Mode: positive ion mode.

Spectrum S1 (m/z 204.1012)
Peak: 60.0445 / 15 <C2H6NO+>
Peak: 117.0698 / 6 <C9H9+ (C3H5NO2 lost)>
Peak: 128.0616 / 8
Peak: 139.9818 / 33
Peak: 141.0695 / 33 <C11H9+ (CH5NO2 lost)>
Peak: 143.0851 / 22 <C11H11+ (CH3NO2 lost)>
Peak: 144.0799 / 7 <C10H10N+ (C2H4O2 lost)>
Peak: 158.0960 / 100 <C11H12N+ (CH2O2 lost)>
Peak: 159.0800 / 5 <C11H11O+ (CH3NO lost)>
Peak: 159.1000 / 7
Peak: 159.1160 / 5
Peak: 169.0643 / 32 <C12H9O+ (H2O + NH3 lost)>
Peak: 187.0749 / 42 <C12H11O2+ (NH3 lost)>
Peak: 204.1003 / 11 <C12H14NO2+ precursor>
Composition C12H14NO2+; not identified further. Estimated probability 1.00. Observed at 1.1 min.

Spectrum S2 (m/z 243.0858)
Peak: 74.0599 / 8
Peak: 102.0911 / 10
Peak: 109.0645 / 7 <C7H9O+>
Peak: 123.0437 / 12 <C7H7O2+>
Peak: 125.0594 / 9 <C7H9O2+>
Peak: 137.0594 / 11 <C8H9O2+>
Peak: 149.0230 / 5 <C8H5O3+ (C3H10O3 lost)>
Peak: 153.0542 / 19 <C8H9O3+ (C3H6O3 lost)>
Peak: 167.0335 / 16 <C8H7O4+ (C3H8O2 lost)>
Peak: 169.0491 / 11 <C8H9O4+ (C3H6O2 lost)>
Peak: 181.0491 / 28 <C9H9O4+ (C2H6O2 lost)>
Peak: 199.0596 / 100 <C9H11O5+ (C2H4O lost)>
Peak: 211.0595 / 7 <C10H11O5+ (CH4O lost)>
Peak: 243.0856 / 66 <C11H15O6+ precursor>
C11H15O6+; most likely C11H14O6 as [M+H]+. No structure assigned. Estimated probability 0.95. Observed at 1.2 min.

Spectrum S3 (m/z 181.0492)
Peak: 79.0541 / 5 <C6H7+>
Peak: 93.0697 / 5 <C7H9+ (C2O4 lost)>
Peak: 95.0489 / 4 <C6H7O+ (C3H2O3 lost)>
Peak: 107.0853 / 5
Peak: 111.9680 / 5
Peak: 120.0441 / 5
Peak: 121.0645 / 7
Peak: 129.9787 / 3
Peak: 135.0802 / 10
Peak: 139.0750 / 3
Peak: 149.0230 / 93 <C8H5O3+ (CH4O lost)>
Peak: 150.0261 / 5
Peak: 163.0748 / 8
Peak: 181.0490 / 100 <C9H9O4+ precursor>
Composition C9H9O4+; not identified further. May be an in-source fragment. Estimated probability 0.92. Observed at 1.5 min.

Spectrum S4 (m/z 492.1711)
Peak: 152.0562 / 100 <C5H6N5O+>
Peak: 167.0331 / 7 <C8H7O4+>
Peak: 167.0699 / 5 <C9H11O3+>
Peak: 209.0802 / 34 <C11H13O4+>
Peak: 210.0839 / 2
Peak: 360.1289 / 17 <C16H18N5O5+>
C21H26N5O9+; most likely C21H25N5O9 as [M+H]+. No structure assigned. Class: Purine nucleosides. Estimated probability 0.96. Observed at 2.4 min.

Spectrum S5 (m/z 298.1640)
Peak: 67.0541 / 4 <C5H7+>
Peak: 71.0854 / 5 <C5H11+>
Peak: 81.0697 / 7 <C6H9+>
Peak: 95.0853 / 6 <C7H11+>
Peak: 128.0704 / 10 <C6H10NO2+>
Peak: 173.0545 / 6
Peak: 205.0803 / 10
Peak: 234.1481 / 7 <C14H20NO2+ (CH2O2 + H2O lost)>
Peak: 237.1065 / 10
Peak: 249.1065 / 5
Peak: 252.1586 / 13 <C14H22NO3+ (CH2O2 lost)>
Peak: 256.1535 / 10 <C13H22NO4+ (C2H2O lost)>
Peak: 280.1535 / 47 <C15H22NO4+ (H2O lost)>
Peak: 298.1639 / 100 <C15H24NO5+ precursor>
Composition C15H24NO5+; not identified further. Estimated probability 0.97. Observed at 2.4 min.

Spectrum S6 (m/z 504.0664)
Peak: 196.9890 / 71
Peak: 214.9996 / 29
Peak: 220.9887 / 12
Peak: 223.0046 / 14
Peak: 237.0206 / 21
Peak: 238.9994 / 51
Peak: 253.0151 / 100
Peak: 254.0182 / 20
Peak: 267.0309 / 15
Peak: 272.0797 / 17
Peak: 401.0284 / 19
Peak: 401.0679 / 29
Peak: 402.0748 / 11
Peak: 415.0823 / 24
Not annotated. Observed at 2.6 min.

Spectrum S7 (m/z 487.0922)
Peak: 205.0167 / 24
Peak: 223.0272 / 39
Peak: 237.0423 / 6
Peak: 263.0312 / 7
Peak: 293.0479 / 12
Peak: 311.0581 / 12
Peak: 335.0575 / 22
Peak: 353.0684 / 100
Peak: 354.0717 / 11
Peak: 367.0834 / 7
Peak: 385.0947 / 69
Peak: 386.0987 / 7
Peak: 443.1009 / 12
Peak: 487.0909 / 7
Unknown. Observed at 2.7 min.

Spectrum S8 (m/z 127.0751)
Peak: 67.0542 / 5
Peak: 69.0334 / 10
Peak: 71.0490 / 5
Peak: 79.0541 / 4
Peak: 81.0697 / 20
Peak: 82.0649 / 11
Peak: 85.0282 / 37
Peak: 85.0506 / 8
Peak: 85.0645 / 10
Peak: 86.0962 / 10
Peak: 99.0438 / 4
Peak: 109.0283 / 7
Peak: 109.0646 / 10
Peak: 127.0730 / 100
No annotation. Observed at 2.7 min.

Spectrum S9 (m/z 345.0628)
Peak: 141.0542 / 20 <C7H9O3+>
Peak: 167.0334 / 67 <C8H7O4+>
Peak: 167.0697 / 34 <C9H11O3+>
Peak: 193.0489 / 33 <C10H9O4+>
Peak: 205.0489 / 30 <C11H9O4+>
Peak: 209.0802 / 100 <C11H13O4+>
Peak: 219.0645 / 26 <C12H11O4+>
Peak: 233.0800 / 23 <C13H13O4+>
Peak: 247.0596 / 16 <C13H11O5+ (CH6O3S lost)>
Peak: 279.0856 / 17 <C14H15O6+ (H2O2S lost)>
Peak: 281.0469 / 59 <C13H13O5S+ (CH2O2 + H2O lost)>
Peak: 313.0366 / 31 <C13H13O7S+ (CH4O lost)>
Peak: 327.0524 / 48 <C14H15O7S+ (H2O lost)>
Peak: 345.0627 / 18 <C14H17O8S+ precursor>
C14H17O8S+; most likely C14H16O8S as [M+H]+. No structure assigned. Estimated probability 0.95. Observed at 2.8 min.

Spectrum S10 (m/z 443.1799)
Peak: 117.0695 / 31 <C9H9+>
Peak: 118.0648 / 68 <C8H8N+>
Peak: 141.0695 / 22 <C11H9+>
Peak: 156.0804 / 77 <C11H10N+>
Peak: 158.0960 / 79 <C11H12N+>
Peak: 174.0909 / 21 <C11H12NO+>
Peak: 184.0754 / 13 <C12H10NO+>
Peak: 185.0592 / 22 <C12H9O2+>
Peak: 188.0701 / 100 <C11H10NO2+>
Peak: 202.0858 / 94 <C12H12NO2+>
Peak: 203.0699 / 90 <C12H11O3+>
Peak: 206.0806 / 18 <C11H12NO3+>
Peak: 271.0547 / 17 <C10H11N2O7+>
Peak: 407.1588 / 15 <C23H23N2O5+ (2 H2O lost)>
C23H27N2O7+; most likely C23H26N2O7 as [M+H]+. No structure assigned. Estimated probability 0.95. Observed at 3.0 min.

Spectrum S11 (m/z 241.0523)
Peak: 165.0364 / 96 <C9H9OS+ (C2H4O3 lost)>
Peak: 166.0397 / 4
Peak: 181.1200 / 3
Peak: 197.0626 / 100 <C10H13O2S+ (CO2 lost)>
Peak: 198.0657 / 5
Peak: 208.0184 / 2
Peak: 209.0261 / 9 <C10H9O3S+ (CH4O lost)>
Peak: 223.0416 / 70 <C11H11O3S+ (H2O lost)>
Peak: 224.0448 / 4
Peak: 241.0512 / 3 <C11H13O4S+ precursor>
Best ion formula, uncertain: C11H13O4S+. Estimated probability 0.68. Observed at 3.0 min.

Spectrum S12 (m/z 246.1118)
Peak: 60.0445 / 7 <C2H6NO+>
Peak: 69.0334 / 4 <C4H5O+>
Peak: 141.0694 / 15 <C11H9+>
Peak: 143.0851 / 8 <C11H11+>
Peak: 158.0959 / 11 <C11H12N+ (C3H4O3 lost)>
Peak: 159.0800 / 34 <C11H11O+ (C3H5NO2 lost)>
Peak: 167.0699 / 2
Peak: 169.0643 / 24 <C12H9O+ (C2H7NO2 lost)>
Peak: 187.0748 / 100 <C12H11O2+ (C2H5NO lost)>
Peak: 188.0783 / 6
Peak: 200.1065 / 13 <C13H14NO+ (CH2O2 lost)>
Peak: 203.0678 / 3
Peak: 211.0960 / 3
Peak: 246.1109 / 43 <C14H16NO3+ precursor>
Composition C14H16NO3+; not identified further. Estimated probability 0.99. Observed at 3.3 min.

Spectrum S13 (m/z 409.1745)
Peak: 118.0647 / 75 <C8H8N+>
Peak: 120.0804 / 8 <C8H10N+>
Peak: 141.0694 / 14 <C11H9+>
Peak: 143.0850 / 11 <C11H11+>
Peak: 146.0596 / 15 <C9H8NO+>
Peak: 158.0959 / 100 <C11H12N+>
Peak: 164.0700 / 27 <C9H10NO2+>
Peak: 169.0642 / 18 <C12H9O+>
Peak: 176.1064 / 9 <C11H14NO+>
Peak: 187.0748 / 37 <C12H11O2+>
Peak: 188.0698 / 45 <C11H10NO2+>
Peak: 204.1013 / 32 <C12H14NO2+>
Peak: 206.0805 / 43 <C11H12NO3+>
Peak: 409.1745 / 13 <C23H25N2O5+ precursor>
Composition C23H25N2O5+; not identified further. Class: Carboxylic acids and derivatives. Estimated probability 0.94. Observed at 3.4 min.

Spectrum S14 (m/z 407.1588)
Peak: 117.0695 / 33 <C9H9+>
Peak: 118.0647 / 73 <C8H8N+>
Peak: 141.0694 / 16 <C11H9+>
Peak: 146.0595 / 7 <C9H8NO+>
Peak: 156.0802 / 54 <C11H10N+>
Peak: 158.0959 / 47 <C11H12N+>
Peak: 160.0750 / 9 <C10H10NO+>
Peak: 174.0907 / 14 <C11H12NO+>
Peak: 184.0751 / 9 <C12H10NO+>
Peak: 185.0592 / 21 <C12H9O2+>
Peak: 188.0699 / 100 <C11H10NO2+>
Peak: 202.0856 / 60 <C12H12NO2+>
Peak: 203.0697 / 68 <C12H11O3+>
Peak: 206.0804 / 9 <C11H12NO3+>
Composition C23H23N2O5+; not identified further. This ion alone may not settle the call. Estimated probability 0.92. Observed at 3.5 min.

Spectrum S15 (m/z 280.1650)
Peak: 86.0962 / 28 <C5H12N+>
Peak: 121.0756 / 7 <C7H9N2+>
Peak: 132.1016 / 4 <C6H14NO2+>
Peak: 139.0862 / 100 <C7H11N2O+>
Peak: 149.0705 / 68 <C8H9N2O+>
Peak: 167.0811 / 16 <C8H11N2O2+>
Peak: 217.0855 / 12
Peak: 218.0888 / 11
Peak: 234.1595 / 44 <C13H20N3O+ (CH2O2 lost)>
Peak: 235.0958 / 4
Peak: 245.0803 / 9
Peak: 261.0751 / 4
Peak: 262.0785 / 10
Peak: 280.1649 / 68 <C14H22N3O3+ precursor>
C14H22N3O3+; most likely C14H21N3O3 as [M+H]+. No structure assigned. Estimated probability 0.85. Observed at 3.5 min.

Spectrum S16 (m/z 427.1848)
Peak: 118.0648 / 39 <C8H8N+>
Peak: 120.0804 / 24 <C8H10N+>
Peak: 141.0694 / 14 <C11H9+>
Peak: 156.0804 / 20 <C11H10N+>
Peak: 158.0960 / 100 <C11H12N+>
Peak: 162.0909 / 18 <C10H12NO+>
Peak: 164.0700 / 15 <C9H10NO2+>
Peak: 169.0642 / 14 <C12H9O+>
Peak: 187.0749 / 31 <C12H11O2+>
Peak: 188.0694 / 22 <C11H10NO2+>
Peak: 202.0858 / 21 <C12H12NO2+>
Peak: 203.0696 / 12 <C12H11O3+>
Peak: 204.1013 / 33 <C12H14NO2+>
Peak: 206.0806 / 24 <C11H12NO3+>
C23H27N2O6+; most likely C23H26N2O6 as [M+H]+. No structure assigned. Class: Carboxylic acids and derivatives. Estimated probability 0.92. Observed at 3.5 min.

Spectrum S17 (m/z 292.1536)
Peak: 141.0695 / 14 <C11H9+>
Peak: 143.0850 / 12 <C11H11+>
Peak: 158.0960 / 100 <C11H12N+>
Peak: 159.0800 / 11 <C11H11O+>
Peak: 159.0994 / 6
Peak: 169.0643 / 21
Peak: 176.1065 / 45 <C11H14NO+>
Peak: 187.0749 / 53 <C12H11O2+>
Peak: 188.0784 / 4
Peak: 204.1013 / 50 <C12H14NO2+ (C4H8O2 lost)>
Peak: 257.0801 / 14
Peak: 274.1420 / 4 <C16H20NO3+ (H2O lost)>
Peak: 275.0909 / 5
Peak: 292.1533 / 7 <C16H22NO4+ precursor>
C16H22NO4+; most likely C16H21NO4 as [M+H]+. No structure assigned. Estimated probability 0.96. Observed at 3.6 min.

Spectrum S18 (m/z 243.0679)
Peak: 69.0334 / 2
Peak: 167.0520 / 100 <C9H11OS+ (C2H4O3 lost)>
Peak: 168.0554 / 5
Peak: 191.0697 / 2
Peak: 193.0313 / 20 <C10H9O2S+ (CH6O2 lost)>
Peak: 199.0783 / 19 <C10H15O2S+ (CO2 lost)>
Peak: 225.0574 / 50 <C11H13O3S+ (H2O lost)>
Peak: 226.0606 / 3
Composition C11H15O4S+; not identified further. Estimated probability 0.99. Observed at 3.6 min.

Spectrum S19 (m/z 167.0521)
Peak: 55.0180 / 7 <C3H3O+>
Peak: 58.9951 / 29 <C2H3S+>
Peak: 69.0334 / 24 <C4H5O+ (C5H6S lost)>
Peak: 82.9948 / 12 <C4H3S+ (C5H8O lost)>
Peak: 84.9595 / 8
Peak: 97.0104 / 20 <C5H5S+ (C4H6O lost)>
Peak: 105.0696 / 26 <C8H9+ (CH2OS lost)>
Peak: 111.0260 / 5 <C6H7S+ (C3H4O lost)>
Peak: 125.0053 / 20 <C6H5OS+ (C3H6 lost)>
Peak: 125.0416 / 19 <C7H9S+ (C2H2O lost)>
Peak: 133.0644 / 17 <C9H9O+ (H2S lost)>
Peak: 139.0572 / 11 <C8H11S+ (CO lost)>
Peak: 149.0593 / 15
Peak: 167.0521 / 100 <C9H11OS+ precursor>
Best ion formula, uncertain: C9H11OS+. Estimated probability 0.81. Observed at 3.6 min.

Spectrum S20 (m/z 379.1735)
Peak: 71.0490 / 38 <C4H7O+>
Peak: 81.0697 / 48 <C6H9+>
Peak: 127.0750 / 60 <C7H11O2+>
Peak: 139.0387 / 50 <C7H7O3+>
Peak: 189.0905 / 46 <C12H13O2+>
Peak: 195.1011 / 80 <C11H15O3+>
Peak: 241.1580 / 45 <C17H21O+>
Peak: 269.1529 / 58 <C18H21O2+>
Peak: 273.1477 / 43 <C17H21O3+>
Peak: 287.1632 / 61 <C18H23O3+ (C2H4O4 lost)>
Peak: 297.1473 / 56 <C19H21O3+ (CH6O4 lost)>
Peak: 315.1580 / 100 <C19H23O4+ (CH2O2 + H2O lost)>
Peak: 361.1633 / 48 <C20H25O6+ (H2O lost)>
Peak: 379.1730 / 96 <C20H27O7+ precursor>
Composition C20H27O7+; not identified further. Estimated probability 1.00. Observed at 3.7 min.

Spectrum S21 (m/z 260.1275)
Peak: 134.0595 / 2
Peak: 143.0700 / 3 <C7H11O3+>
Peak: 177.0905 / 4 <C11H13O2+ (C4H5NO lost)>
Peak: 205.0856 / 3 <C12H13O3+ (C3H5N lost)>
Peak: 215.0227 / 2
Peak: 215.0691 / 4 <C13H11O3+ (C2H7N lost)>
Peak: 217.0854 / 3 <C13H13O3+ (C2H5N lost)>
Peak: 218.1168 / 3 <C13H16NO2+ (C2H2O lost)>
Peak: 225.1112 / 2
Peak: 233.0802 / 2
Peak: 242.1169 / 63 <C15H16NO2+ (H2O lost)>
Peak: 243.0648 / 5
Peak: 243.1208 / 6
Peak: 260.1274 / 100 <C15H18NO3+ precursor>
Composition C15H18NO3+; not identified further. Estimated probability 1.00. Observed at 3.7 min.

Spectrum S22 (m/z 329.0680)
Peak: 69.0334 / 6 <C4H5O+>
Peak: 86.0597 / 7
Peak: 141.0542 / 11 <C7H9O3+>
Peak: 167.0334 / 7 <C8H7O4+>
Peak: 167.0699 / 10 <C9H11O3+>
Peak: 191.0699 / 5 <C11H11O3+>
Peak: 209.0803 / 100 <C11H13O4+>
Peak: 210.0837 / 10
Peak: 224.0732 / 13
Peak: 252.0681 / 8
Peak: 277.0699 / 5 <C14H13O6+ (H4OS lost)>
Peak: 297.0416 / 13 <C13H13O6S+ (CH4O lost)>
Peak: 311.0575 / 11 <C14H15O6S+ (H2O lost)>
Peak: 329.0678 / 40 <C14H17O7S+ precursor>
C14H17O7S+; most likely C14H16O7S as [M+H]+. No structure assigned. Estimated probability 0.92. Observed at 3.7 min.

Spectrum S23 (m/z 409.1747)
Peak: 118.0647 / 75 <C8H8N+>
Peak: 120.0804 / 8 <C8H10N+>
Peak: 141.0694 / 13 <C11H9+>
Peak: 143.0850 / 11 <C11H11+>
Peak: 146.0596 / 15 <C9H8NO+>
Peak: 158.0959 / 100 <C11H12N+>
Peak: 164.0700 / 28 <C9H10NO2+>
Peak: 169.0642 / 17 <C12H9O+>
Peak: 176.1064 / 8 <C11H14NO+>
Peak: 187.0748 / 34 <C12H11O2+>
Peak: 188.0697 / 43 <C11H10NO2+>
Peak: 204.1013 / 35 <C12H14NO2+>
Peak: 206.0805 / 45 <C11H12NO3+>
Peak: 409.1747 / 15 <C23H25N2O5+ precursor>
Composition C23H25N2O5+; not identified further. Class: Carboxylic acids and derivatives. Estimated probability 0.94. Observed at 3.7 min.

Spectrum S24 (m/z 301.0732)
Peak: 69.0334 / 9 <C4H5O+>
Peak: 119.0158 / 4 <C4H7O2S+>
Peak: 125.0230 / 4 <C6H5O3+>
Peak: 141.0542 / 36 <C7H9O3+>
Peak: 153.0542 / 34 <C8H9O3+>
Peak: 163.0724 / 4
Peak: 167.0334 / 16 <C8H7O4+>
Peak: 167.0698 / 13 <C9H11O3+>
Peak: 171.0284 / 5 <C7H7O5+>
Peak: 179.0697 / 6 <C10H11O3+>
Peak: 209.0803 / 25 <C11H13O4+ (C2H4O2S lost)>
Peak: 213.0574 / 100 <C10H13O3S+ (C3H4O3 lost)>
Peak: 214.0607 / 6
Peak: 241.0522 / 15 <C11H13O4S+ (C2H4O2 lost)>
C13H17O6S+; most likely C13H16O6S as [M+H]+. No structure assigned. Class: Organooxygen compounds. Estimated probability 0.98. Observed at 3.7 min.
Chance of each structure for C13H16O6S [M+H]+: COc1cc(=O)oc(C)c1C(=O)CC(C)SCC(=O)O (in silico), p=8%; COc1cc(=O)oc(C)c1C(=O)C(OC(C)=O)C(C)S (in silico), p=3%; other, p=89%

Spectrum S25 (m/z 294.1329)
Peak: 86.0598 / 28 <C4H8NO+>
Peak: 135.0801 / 17 <C9H11O+>
Peak: 158.0722 / 16 <C11H10O+•>
Peak: 163.1113 / 13 <C11H15O+>
Peak: 176.0827 / 14 <C11H12O2+•>
Peak: 179.0698 / 97 <C10H11O3+>
Peak: 191.1061 / 26 <C12H15O2+>
Peak: 192.0649 / 26 <C10H10NO3+>
Peak: 207.1010 / 100 <C12H15O3+ (C3H5NO2 lost)>
Peak: 234.1118 / 58 <C13H16NO3+ (C2H4O2 lost)>
Peak: 235.0957 / 15 <C13H15O4+ (C2H5NO lost)>
Peak: 252.1223 / 13 <C13H18NO4+ (C2H2O lost)>
Peak: 257.0801 / 10
Peak: 294.1335 / 46 <C15H20NO5+ precursor>
Composition C15H20NO5+; not identified further. Estimated probability 1.00. Observed at 3.8 min.

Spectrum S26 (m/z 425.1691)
Peak: 117.0696 / 34 <C9H9+>
Peak: 118.0648 / 56 <C8H8N+>
Peak: 139.0749 / 8 <C8H11O2+>
Peak: 141.0695 / 18 <C11H9+>
Peak: 156.0804 / 62 <C11H10N+>
Peak: 158.0960 / 64 <C11H12N+>
Peak: 164.0701 / 9 <C9H10NO2+>
Peak: 174.0909 / 21 <C11H12NO+>
Peak: 184.0753 / 11 <C12H10NO+>
Peak: 185.0593 / 16 <C12H9O2+>
Peak: 188.0701 / 100 <C11H10NO2+>
Peak: 202.0858 / 88 <C12H12NO2+>
Peak: 203.0700 / 90 <C12H11O3+>
Peak: 206.0804 / 8 <C11H12NO3+>
C23H25N2O6+; most likely C23H24N2O6 as [M+H]+. No structure assigned. Class: Carboxylic acids and derivatives. Estimated probability 0.73. Observed at 3.8 min.

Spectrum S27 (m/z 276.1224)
Peak: 133.0645 / 5 <C9H9O+>
Peak: 135.0801 / 23 <C9H11O+>
Peak: 151.0750 / 5 <C9H11O2+>
Peak: 163.1113 / 19 <C11H15O+>
Peak: 173.0956 / 2
Peak: 176.0827 / 23 <C11H12O2+•>
Peak: 179.0698 / 57 <C10H11O3+ (C5H7NO lost)>
Peak: 180.0732 / 4
Peak: 191.1061 / 30 <C12H15O2+ (C3H3NO2 lost)>
Peak: 207.1010 / 32 <C12H15O3+ (C3H3NO lost)>
Peak: 208.1044 / 2
Peak: 217.0853 / 6 <C13H13O3+ (C2H5NO lost)>
Peak: 235.0959 / 10 <C13H15O4+ (C2H3N lost)>
Peak: 276.1223 / 100 <C15H18NO4+ precursor>
Composition C15H18NO4+; not identified further. Estimated probability 0.97. Observed at 3.8 min.

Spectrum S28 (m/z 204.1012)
Peak: 117.0695 / 3
Peak: 128.0617 / 7
Peak: 139.9818 / 2
Peak: 141.0695 / 28 <C11H9+ (CH5NO2 lost)>
Peak: 143.0851 / 19 <C11H11+ (CH3NO2 lost)>
Peak: 158.0960 / 100 <C11H12N+ (CH2O2 lost)>
Peak: 159.0798 / 4
Peak: 159.0993 / 6
Peak: 160.1114 / 3
Peak: 169.0643 / 28 <C12H9O+ (H2O + NH3 lost)>
Peak: 186.0908 / 4
Peak: 187.0749 / 36 <C12H11O2+ (NH3 lost)>
Peak: 188.0782 / 3
Peak: 204.1011 / 12 <C12H14NO2+ precursor>
Composition C12H14NO2+; not identified further. Estimated probability 1.00. Observed at 3.9 min.

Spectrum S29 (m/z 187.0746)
Peak: 57.0700 / 7
Peak: 102.0548 / 5
Peak: 102.0911 / 6
Peak: 115.0538 / 5 <C9H7+ (C3H4O2 lost)>
Peak: 128.0617 / 23 <C10H8+•>
Peak: 131.0852 / 5 <C10H11+ (C2O2 lost)>
Peak: 141.0695 / 100 <C11H9+ (CH2O2 lost)>
Peak: 142.0727 / 8
Peak: 143.0852 / 33 <C11H11+ (CO2 lost)>
Peak: 145.0644 / 4 <C10H9O+ (C2H2O lost)>
Peak: 159.0800 / 10 <C11H11O+ (CO lost)>
Peak: 169.0643 / 71 <C12H9O+ (H2O lost)>
Peak: 170.0678 / 6
Peak: 187.0749 / 42 <C12H11O2+ precursor>
Composition C12H11O2+; not identified further. Estimated probability 1.00. May be an in-source fragment of S28. Observed at 3.9 min.

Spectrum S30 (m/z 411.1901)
Peak: 120.0804 / 17 <C8H10N+>
Peak: 141.0694 / 11 <C11H9+>
Peak: 143.0851 / 10 <C11H11+>
Peak: 158.0959 / 100 <C11H12N+>
Peak: 159.0994 / 7
Peak: 162.0908 / 11 <C10H12NO+>
Peak: 169.0643 / 18 <C12H9O+>
Peak: 176.1064 / 7 <C11H14NO+>
Peak: 186.0907 / 3
Peak: 187.0748 / 43 <C12H11O2+>
Peak: 188.0782 / 3
Peak: 204.1013 / 49 <C12H14NO2+>
Peak: 205.1048 / 4
Peak: 222.1118 / 3
C23H27N2O5+; most likely C23H26N2O5 as [M+H]+. No structure assigned. Class: Carboxylic acids and derivatives. Estimated probability 0.97. Observed at 3.9 min.

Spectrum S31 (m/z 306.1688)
Peak: 57.0700 / 20 <C4H9+>
Peak: 113.0594 / 14 <C6H9O2+>
Peak: 114.0628 / 9
Peak: 120.0805 / 15 <C8H10N+>
Peak: 141.0693 / 15 <C11H9+>
Peak: 143.0852 / 13 <C11H11+>
Peak: 158.0960 / 100 <C11H12N+>
Peak: 159.0800 / 19 <C11H11O+>
Peak: 169.0642 / 20
Peak: 176.1065 / 89 <C11H14NO+>
Peak: 187.0749 / 53 <C12H11O2+>
Peak: 189.0541 / 38 <C11H9O3+>
Peak: 204.1013 / 47 <C12H14NO2+>
Peak: 288.1594 / 9 <C17H22NO3+ (H2O lost)>
C17H24NO4+; most likely C17H23NO4 as [M+H]+. No structure assigned. Estimated probability 0.90. Observed at 3.9 min.

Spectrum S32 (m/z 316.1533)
Peak: 103.0539 / 4 <C8H7+>
Peak: 107.0488 / 4 <C7H7O+>
Peak: 131.0488 / 8 <C9H7O+>
Peak: 149.0593 / 3 <C9H9O2+>
Peak: 150.0909 / 3 <C9H12NO+>
Peak: 163.0722 / 5
Peak: 168.1013 / 3 <C9H14NO2+>
Peak: 177.0878 / 5
Peak: 192.1014 / 2
Peak: 271.0956 / 2
Peak: 274.1431 / 3 <C16H20NO3+ (C2H2O lost)>
Peak: 298.1428 / 57 <C18H20NO3+ (H2O lost)>
Peak: 299.1460 / 6
Peak: 316.1531 / 100 <C18H22NO4+ precursor>
C18H22NO4+; most likely C18H21NO4 as [M+H]+. No structure assigned. Estimated probability 0.94. Observed at 3.9 min.
Chance of each structure for C18H21NO4 [M+H]+: oxycodone, COc1ccc2c3c1OC1C(=O)CCC4(O)C(C2)N(C)CCC314, p=35%; CN1CCC23c4c5ccc(O)c4OC2C(=O)CCC3(O)C(C5)C1, p=4%; other, p=61%

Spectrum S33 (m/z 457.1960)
Peak: 121.0394 / 18 <C6H5N2O+>
Peak: 137.0594 / 100 <C8H9O2+>
Peak: 138.0627 / 5
Peak: 158.0959 / 10 <C11H12N+>
Peak: 167.0699 / 8 <C9H11O3+>
Peak: 187.0751 / 5 <C12H11O2+>
Peak: 189.1023 / 10 <C11H13N2O+>
Peak: 191.0702 / 3
Peak: 204.1013 / 9 <C12H14NO2+>
Peak: 209.0803 / 32 <C11H13O4+>
Peak: 231.1127 / 17 <C13H15N2O2+>
Peak: 413.1561 / 7
Peak: 439.1856 / 20 <C24H27N2O6+ (H2O lost)>
Peak: 440.1892 / 3
C24H29N2O7+; most likely C24H28N2O7 as [M+H]+. No structure assigned. Estimated probability 0.77. Observed at 3.9 min.

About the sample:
Species: Alternaria
Acquired on: Q Exactive
Material: fungal culture extract
Extract: ethyl acetate
Method: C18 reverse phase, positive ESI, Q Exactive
Time: 3 weeks
Data set: Chemical and Genetic Fungal Diversity
